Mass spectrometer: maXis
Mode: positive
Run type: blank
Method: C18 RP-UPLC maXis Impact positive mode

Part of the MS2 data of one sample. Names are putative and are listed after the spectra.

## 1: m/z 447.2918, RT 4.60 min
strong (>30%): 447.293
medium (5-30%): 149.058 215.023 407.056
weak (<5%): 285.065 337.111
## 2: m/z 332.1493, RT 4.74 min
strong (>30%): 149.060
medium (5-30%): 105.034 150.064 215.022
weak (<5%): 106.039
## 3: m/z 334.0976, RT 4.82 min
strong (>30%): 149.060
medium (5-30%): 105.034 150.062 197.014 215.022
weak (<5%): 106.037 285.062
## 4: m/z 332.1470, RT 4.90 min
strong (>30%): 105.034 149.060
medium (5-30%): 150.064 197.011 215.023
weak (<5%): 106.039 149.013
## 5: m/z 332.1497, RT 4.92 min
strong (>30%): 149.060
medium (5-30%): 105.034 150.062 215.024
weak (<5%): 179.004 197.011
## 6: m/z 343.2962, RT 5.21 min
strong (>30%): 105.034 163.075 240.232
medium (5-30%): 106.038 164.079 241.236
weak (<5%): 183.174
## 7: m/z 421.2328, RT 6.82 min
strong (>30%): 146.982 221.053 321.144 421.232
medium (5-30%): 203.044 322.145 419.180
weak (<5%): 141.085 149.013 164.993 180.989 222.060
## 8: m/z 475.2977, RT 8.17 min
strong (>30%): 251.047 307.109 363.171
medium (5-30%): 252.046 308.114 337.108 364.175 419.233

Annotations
1 (447.2918): Unknown.
2 (332.1493): [M+NH4]+ of C18H18O5: Diethylene glycol dibenzoate, O=C(OCCOCCOC(=O)c1ccccc1)c1ccccc1. Likely class: Benzene and substituted derivatives.
Candidates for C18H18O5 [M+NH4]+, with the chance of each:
- Diethylene glycol dibenzoate, O=C(OCCOCCOC(=O)c1ccccc1)c1ccccc1, p=97%
- something else, p=3%
3 (334.0976): Not annotated.
4 (332.1470): [M+NH4]+ of C18H18O5: Diethylene glycol dibenzoate, O=C(OCCOCCOC(=O)c1ccccc1)c1ccccc1. Likely class: Benzene and substituted derivatives.
Candidates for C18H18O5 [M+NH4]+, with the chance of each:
- Diethylene glycol dibenzoate, O=C(OCCOCCOC(=O)c1ccccc1)c1ccccc1, p=95%
- something else, p=5%
5 (332.1497): [M+NH4]+ of C18H18O5: Diethylene glycol dibenzoate, O=C(OCCOCCOC(=O)c1ccccc1)c1ccccc1. Likely class: Benzene and substituted derivatives.
Candidates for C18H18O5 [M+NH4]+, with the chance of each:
- Diethylene glycol dibenzoate, O=C(OCCOCCOC(=O)c1ccccc1)c1ccccc1, p=97%
- something else, p=3%
6 (343.2962): Composition C19H39N2O3+; not identified further. Likely class: Carboxylic acids and derivatives.
7 (421.2328): Composition C18H39NaO7P+; not identified further. Likely class: Organic phosphoric acids and derivatives.
8 (475.2977): Ion C28H44O4P+, likely [M+H]+ of C28H43O4P; structure open. Likely class: Organic phosphoric acids and derivatives.
Candidates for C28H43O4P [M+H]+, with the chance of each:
- bis(2,4-ditert-butylphenyl) hydrogen phosphate, CC(C)(C)c1ccc(OP(=O)(O)Oc2ccc(C(C)(C)C)cc2C(C)(C)C)c(C(C)(C)C)c1, p=30%
- bis(2,6-ditert-butylphenyl) hydrogen phosphate, CC(C)(C)c1cccc(C(C)(C)C)c1OP(=O)(O)Oc1c(C(C)(C)C)cccc1C(C)(C)C, p=7%
- CC(C)(C)CC(C)(C)c1ccc(OP(=O)(O)Oc2ccc(C(C)(C)CC(C)(C)C)cc2)cc1, p=4%
- bis(3,5-ditert-butylphenyl) hydrogen phosphate, CC(C)(C)c1cc(OP(=O)(O)Oc2cc(C(C)(C)C)cc(C(C)(C)C)c2)cc(C(C)(C)C)c1, p=3%
- something else, p=56%
